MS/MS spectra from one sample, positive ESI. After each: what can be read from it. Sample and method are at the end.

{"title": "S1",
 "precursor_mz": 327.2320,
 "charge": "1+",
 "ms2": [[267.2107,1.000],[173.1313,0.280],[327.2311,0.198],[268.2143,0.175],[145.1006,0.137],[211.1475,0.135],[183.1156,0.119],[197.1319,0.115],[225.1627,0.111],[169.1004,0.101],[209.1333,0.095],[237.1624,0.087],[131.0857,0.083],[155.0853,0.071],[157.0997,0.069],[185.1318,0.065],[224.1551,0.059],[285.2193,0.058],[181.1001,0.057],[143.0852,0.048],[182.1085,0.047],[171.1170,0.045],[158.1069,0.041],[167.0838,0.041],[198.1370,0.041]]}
Composition C22H31O2+; not identified further. Estimated probability 1.00. Retention 253 s.
Fragment ions: 327.2311 = precursor; 285.2193 = C20H29O+ loss of C2H2O; 267.2107 = C20H27+ loss of C2H4O2; 237.1624 = C18H21+ loss of C4H10O2; 225.1627 = C17H21+; 211.1475 = C16H19+; 209.1333 = C16H17+; 197.1319 = C15H17+; 185.1318 = C14H17+; 183.1156 = C14H15+; 181.1001 = C14H13+; 173.1313 = C13H17+; 171.1170 = C13H15+; 169.1004 = C13H13+; 155.0853 = C12H11+; 143.0852 = C11H11+; 131.0857 = C10H11+

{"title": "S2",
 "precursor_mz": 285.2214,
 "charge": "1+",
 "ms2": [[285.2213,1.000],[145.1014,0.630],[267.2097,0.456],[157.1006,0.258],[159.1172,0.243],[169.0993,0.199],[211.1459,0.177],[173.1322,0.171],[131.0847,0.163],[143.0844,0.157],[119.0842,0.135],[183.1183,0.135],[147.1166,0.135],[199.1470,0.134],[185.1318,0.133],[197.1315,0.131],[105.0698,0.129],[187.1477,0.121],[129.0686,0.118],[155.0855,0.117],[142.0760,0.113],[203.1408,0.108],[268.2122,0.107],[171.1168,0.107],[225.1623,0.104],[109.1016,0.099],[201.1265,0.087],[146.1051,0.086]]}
Composition C20H29O+; not identified further. Estimated probability 1.00. Retention 243 s.
Fragment ions: 285.2213 = precursor; 267.2097 = C20H27+ loss of H2O; 225.1623 = C17H21+ loss of C3H8O; 201.1265 = C14H17O+ loss of C6H12; 199.1470 = C15H19+ loss of C5H10O; 197.1315 = C15H17+ loss of C5H12O; 187.1477 = C14H19+ loss of C6H10O; 185.1318 = C14H17+; 173.1322 = C13H17+; 171.1168 = C13H15+; 159.1172 = C12H15+; 157.1006 = C12H13+; 155.0855 = C12H11+; 147.1166 = C11H15+; 143.0844 = C11H11+; 131.0847 = C10H11+; 109.1016 = C8H13+; 105.0698 = C8H9+

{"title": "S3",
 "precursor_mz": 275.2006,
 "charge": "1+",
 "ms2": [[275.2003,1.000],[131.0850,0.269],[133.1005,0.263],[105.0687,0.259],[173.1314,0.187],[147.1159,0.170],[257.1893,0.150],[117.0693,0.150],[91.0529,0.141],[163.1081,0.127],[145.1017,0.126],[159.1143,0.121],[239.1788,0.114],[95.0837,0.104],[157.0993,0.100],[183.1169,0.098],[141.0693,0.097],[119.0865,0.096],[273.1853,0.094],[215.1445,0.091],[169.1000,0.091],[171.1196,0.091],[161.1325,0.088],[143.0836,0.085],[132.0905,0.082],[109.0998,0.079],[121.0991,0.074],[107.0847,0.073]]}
Composition C18H27O2+; not identified further. Estimated probability 1.00. Retention 257 s.
Fragment ions: 275.2003 = precursor; 257.1893 = C18H25O+ loss of H2O; 239.1788 = C18H23+ loss of 2 H2O; 173.1314 = C13H17+; 161.1325 = C12H17+; 147.1159 = C11H15+; 141.0693 = C11H9+; 133.1005 = C10H13+; 131.0850 = C10H11+; 119.0865 = C9H11+; 117.0693 = C9H9+; 107.0847 = C8H11+; 105.0687 = C8H9+

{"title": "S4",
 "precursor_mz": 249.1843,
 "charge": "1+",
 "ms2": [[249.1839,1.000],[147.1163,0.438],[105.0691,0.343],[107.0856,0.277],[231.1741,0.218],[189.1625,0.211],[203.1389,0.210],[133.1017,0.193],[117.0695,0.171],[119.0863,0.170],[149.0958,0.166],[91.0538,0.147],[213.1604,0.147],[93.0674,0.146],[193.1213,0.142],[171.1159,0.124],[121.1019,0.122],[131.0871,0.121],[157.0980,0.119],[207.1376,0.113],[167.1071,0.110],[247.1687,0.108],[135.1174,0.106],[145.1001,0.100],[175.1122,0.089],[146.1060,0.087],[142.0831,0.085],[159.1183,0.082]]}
Composition C16H25O2+; not identified further. Estimated probability 1.00. Retention 247 s.
Fragment ions: 249.1839 = precursor; 231.1741 = C16H23O+ loss of H2O; 207.1376 = C13H19O2+ loss of C3H6; 193.1213 = C12H17O2+ loss of C4H8; 189.1625 = C14H21+ loss of C2H4O2; 175.1122 = C12H15O+ loss of C4H10O; 171.1159 = C13H15+ loss of C3H10O2; 167.1071 = C10H15O2+ loss of C6H10; 149.0958 = C10H13O+; 147.1163 = C11H15+; 135.1174 = C10H15+; 133.1017 = C10H13+; 121.1019 = C9H13+; 119.0863 = C9H11+; 117.0695 = C9H9+; 107.0856 = C8H11+; 105.0691 = C8H9+; 91.0538 = C7H7+

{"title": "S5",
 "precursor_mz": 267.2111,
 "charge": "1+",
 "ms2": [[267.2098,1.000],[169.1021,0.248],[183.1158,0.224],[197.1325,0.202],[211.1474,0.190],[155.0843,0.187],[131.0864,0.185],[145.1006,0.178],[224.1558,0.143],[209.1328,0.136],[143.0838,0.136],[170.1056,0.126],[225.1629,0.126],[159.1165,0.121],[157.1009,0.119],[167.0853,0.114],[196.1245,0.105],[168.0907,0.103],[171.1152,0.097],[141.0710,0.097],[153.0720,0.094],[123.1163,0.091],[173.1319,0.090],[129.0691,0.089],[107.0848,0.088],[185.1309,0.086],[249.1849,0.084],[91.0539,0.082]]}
Composition C20H27+; not identified further. Estimated probability 0.98. Retention 253 s.
Fragment ions: 267.2098 = precursor; 225.1629 = C17H21+ loss of C3H6; 224.1558 = C17H20+•; 211.1474 = C16H19+ loss of C4H8; 209.1328 = C16H17+ loss of C4H10; 197.1325 = C15H17+ loss of C5H10; 196.1245 = C15H16+•; 183.1158 = C14H15+ loss of C6H12; 173.1319 = C13H17+ loss of C7H10; 169.1021 = C13H13+ loss of C7H14; 167.0853 = C13H11+; 159.1165 = C12H15+; 157.1009 = C12H13+; 131.0864 = C10H11+; 129.0691 = C10H9+; 123.1163 = C9H15+; 107.0848 = C8H11+; 91.0539 = C7H7+

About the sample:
Organism: Cyanobacteria
Mass spectrometer: maXis
Study: Cyanobacteria Plate 32 33 34
